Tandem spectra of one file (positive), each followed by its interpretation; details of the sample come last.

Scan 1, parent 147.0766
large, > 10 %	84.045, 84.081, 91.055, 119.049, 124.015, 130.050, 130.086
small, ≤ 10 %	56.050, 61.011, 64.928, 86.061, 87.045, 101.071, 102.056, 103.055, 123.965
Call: C5H10N2O3, seen as [M+H]+; assigned to Glutamine, NC(=O)CCC(N)C(=O)O. Class: Carboxylic acids and derivatives. tR 0.5 min.
Assigned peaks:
- 84.045 C4H6NO+
- 87.045 C4H7O2+
- 130.050 C5H8NO3+
Candidates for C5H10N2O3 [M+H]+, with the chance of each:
- Glutamine, NC(=O)CCC(N)C(=O)O 0.92
- not listed 0.08

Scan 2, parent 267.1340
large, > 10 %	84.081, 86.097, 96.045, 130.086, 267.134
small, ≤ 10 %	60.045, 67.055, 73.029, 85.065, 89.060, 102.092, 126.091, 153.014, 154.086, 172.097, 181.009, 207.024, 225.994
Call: C13H19N2O4+; most likely C13H19N2O4 as [M]+. No structure assigned. tR 0.5 min.
Assigned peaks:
- 60.045 C2H6NO+
- 67.055 C5H7+
- 73.029 C3H5O2+
- 84.081 C5H10N+
- 85.065 C5H9O+
- 86.097 C5H12N+
- 89.060 C4H9O2+
- 96.045 C5H6NO+
- 102.092 C5H12NO+
- 126.091 C7H12NO+
- 130.086 C6H12NO2+
- 172.097 C8H14NO3+
- 267.134 C13H19N2O4+ (precursor)
Candidates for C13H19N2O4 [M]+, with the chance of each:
- CC(=O)NC(CCCC[n+]1cccc(O)c1)C(=O)O (in silico) 0.23
- not listed 0.77

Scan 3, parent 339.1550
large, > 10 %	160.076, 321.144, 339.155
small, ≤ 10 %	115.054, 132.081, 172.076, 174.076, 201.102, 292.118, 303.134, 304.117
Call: C16H23N2O6+; most likely C16H22N2O6 as [M+H]+. No structure assigned. tR 0.6 min.
Assigned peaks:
- 132.081 C9H10N+
- 160.076 C10H10NO+
- 172.076 C11H10NO+
- 174.076 C7H12NO4+
- 201.102 C12H13N2O+
- 339.155 C16H23N2O6+ (precursor)
Candidates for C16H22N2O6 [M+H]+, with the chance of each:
- Oc1ccc2[nH]cc(CCNCC3(O)OCC(O)C(O)C3O)c2c1 0.11
- OCC1OC(O)C(NCCc2c[nH]c3ccc(O)cc23)C(O)C1O (in silico) 0.04
- OCC1OC(NCCc2c[nH]c3ccc(O)cc23)C(O)C(O)C1O (in silico) 0.04
- not listed 0.81

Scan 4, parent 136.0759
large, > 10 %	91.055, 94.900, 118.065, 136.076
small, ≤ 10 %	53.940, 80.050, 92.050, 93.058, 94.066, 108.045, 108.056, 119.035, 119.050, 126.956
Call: Ion formula C8H10NO+; adduct and structure open. Class: Organooxygen compounds. May be an in-source fragment. tR 0.7 min.
Assigned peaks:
- 91.055 C7H7+
- 94.066 C6H8N+
- 118.065 C8H8N+
- 119.050 C8H7O+
- 136.076 C8H10NO+ (precursor)

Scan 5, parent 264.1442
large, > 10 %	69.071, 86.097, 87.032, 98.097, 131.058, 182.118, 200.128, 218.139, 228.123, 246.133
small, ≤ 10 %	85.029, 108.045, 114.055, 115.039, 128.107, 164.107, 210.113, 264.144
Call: Level 3: related to the [M+H]+ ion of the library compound, CC(C)CC(NC(C=O)C(O)C(O)C(O)CO)C(=O)O, with -CH2O (-30.0106 Da). (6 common, 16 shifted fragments) Likely C11H21NO6, observed as [M+H]+. The link is tentative. tR 0.5 min.
Assigned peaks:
- 85.029 C4H5O2+
- 86.097 C5H12N+
- 98.097 C6H12N+
- 114.055 C5H8NO2+
- 128.107 C7H14NO+
- 164.107 C10H14NO+
- 182.118 C10H16NO2+
- 200.128 C10H18NO3+
- 210.113 C11H16NO3+
- 218.139 C10H20NO4+
- 228.123 C11H18NO4+
- 246.133 C11H20NO5+
- 264.144 C11H22NO6+ (precursor)

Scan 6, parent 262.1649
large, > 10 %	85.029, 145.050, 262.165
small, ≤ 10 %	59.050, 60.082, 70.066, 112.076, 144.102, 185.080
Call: [M+H]+ of CAR 5:0;O, C12H23NO5 (rule-based lipid annotation). Only the carbons, unsaturation and extra oxygens of the chain are known. tR 0.5 min.
Assigned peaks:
- 59.050 C3H7O+
- 60.082 C3H10N+
- 85.029 C4H5O2+
- 145.050 C6H9O4+
- 262.165 C12H24NO5+ (precursor)

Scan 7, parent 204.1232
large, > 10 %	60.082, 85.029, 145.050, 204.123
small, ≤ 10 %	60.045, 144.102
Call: Ion formula C9H18NO4+; adduct and structure open. Class: Carboxylic acids and derivatives. tR 0.7 min.
Assigned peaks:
- 60.082 C3H10N+
- 85.029 C4H5O2+
- 145.050 C6H9O4+
- 204.123 C9H18NO4+ (precursor)

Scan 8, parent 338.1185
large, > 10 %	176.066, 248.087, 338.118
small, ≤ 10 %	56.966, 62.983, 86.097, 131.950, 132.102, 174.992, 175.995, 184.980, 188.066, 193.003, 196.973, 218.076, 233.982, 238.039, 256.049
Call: Unassigned. tR 0.5 min.

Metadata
Mass spectrometer: Q Exactive
This injection: run type: pooled QC; method: polar C18, positive mode, Q Exactive
Dataset: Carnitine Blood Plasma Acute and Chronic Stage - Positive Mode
